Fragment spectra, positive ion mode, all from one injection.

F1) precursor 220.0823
55.0546 (2113)[C4H7+] 62.9900 (269) 65.0058 (559)[CH5OS+] 69.0700 (741)[C5H9+] 70.0652 (363) 95.0855 (626)[C7H11+] 97.1013 (3137)[C7H13+] 112.1122 (302)[C7H14N+] 114.0373 (462)[C5H8NS+ (piece *CCCCN=C=S)] 122.0965 (516)[C8H12N+ (CH6OS2 lost)] 123.1043 (2788) 147.0841 (1387)[C7H15OS+ (piece *CCCCCCS(C)=O)] 156.0843 (10000)[C8H14NS+ (piece *CCCCCCCN=C=S)] 161.0999 (364) 220.0825 (5811)[C9H18NOS2+ (precursor)]
Result: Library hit: 7-Methylsulfinylheptyl isothiocyanate; C9H17NOS2; [M+H]+; CS(=O)CCCCCCCN=C=S. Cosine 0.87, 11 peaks. tR 7.9 min.

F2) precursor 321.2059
55.0181 (492)[C3H3O+] 55.0545 (451)[C4H7+] 57.0338 (793)[C3H5O+] 67.0544 (829)[C5H7+] 69.0700 (10000)[C5H9+] 79.0542 (1055)[C6H7+] 81.0699 (4768)[C6H9+] 83.0855 (1638)[C6H11+] 91.0543 (1113)[C7H7+] 93.0699 (1290)[C7H9+] 95.0493 (586)[C6H7O+] 95.0858 (710)[C7H11+] 97.0649 (1050)[C6H9O+] 105.0699 (476)[C8H9+] 107.0492 (1149)[C7H7O+] 107.0856 (1316)[C8H11+] 109.0649 (8560)[C7H9O+] 117.0700 (679)[C9H9+] 119.0855 (930)[C9H11+] 121.1012 (2070)[C9H13+] 131.0856 (2347)[C10H11+] 133.0650 (948)[C9H9O+] 133.1013 (1515)[C10H13+] 135.0805 (1486)[C9H11O+] 137.0962 (871)[C9H13O+] 145.1011 (453)[C11H13+] 149.0962 (5234)[C10H13O+] 151.1118 (1543)[C10H15O+] 159.0806 (815)[C11H11O+] 165.0910 (485)[C10H13O2+] 169.0862 (701)[C9H13O3+] 171.1018 (812)[C9H15O3+] 177.0909 (919)[C11H13O2+] 183.1017 (3181)[C10H15O3+] 229.1580 (515)[C16H21O+ (C3H8O3 lost)] 247.1704 (566)
Result: The ion is C19H29O4+. tR 7.9 min.

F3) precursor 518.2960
57.0337 (219) 69.0700 (6470)[C5H9+] 81.0698 (479)[C6H9+] 91.0390 (207) 91.0542 (375) 97.0649 (2098)[C6H9O+] 107.0491 (390) 107.0854 (339) 109.0648 (620)[C7H9O+] 117.0699 (261) 121.1012 (871)[C9H13+] 125.0960 (206) 131.0856 (1252)[C10H11+] 133.0645 (399) 133.1012 (1278)[C10H13+] 135.0806 (1061)[C9H11O+] 145.1014 (417)[C11H13+] 147.1174 (216) 149.0962 (4626)[C10H13O+] 151.1118 (3127)[C10H15O+] 159.0805 (455)[C11H11O+] 161.0962 (222) 171.1016 (4441)[C9H15O3+] 177.0910 (1869)[C11H13O2+] 183.1017 (5396)[C10H15O3+] 187.1120 (324) 191.1433 (565)[C13H19O+] 195.1015 (507)[C11H15O3+] 201.1635 (721)[C15H21+] 219.1745 (526)[C15H23O+] 229.1588 (789)[C16H21O+] 247.1694 (1909)[C16H23O2+] 265.1801 (746)[C16H25O3+] 303.1953 (201) 321.2061 (10000)[C19H29O4+]
Result: Ion C25H44NO10+, likely [M+NH4]+ of C25H40O10; structure open. tR 7.9 min.

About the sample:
Organism: Arabidopsis thaliana
Acquired on: Q Exactive
Study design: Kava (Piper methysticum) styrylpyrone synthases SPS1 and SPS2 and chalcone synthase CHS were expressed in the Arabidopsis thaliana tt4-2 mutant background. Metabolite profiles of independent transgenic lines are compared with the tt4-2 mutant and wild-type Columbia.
Run details: genotype: tt4-2 mutant
Title: Expression of kava SPS1, SPS2, and CHS in Arabidopsis thaliana
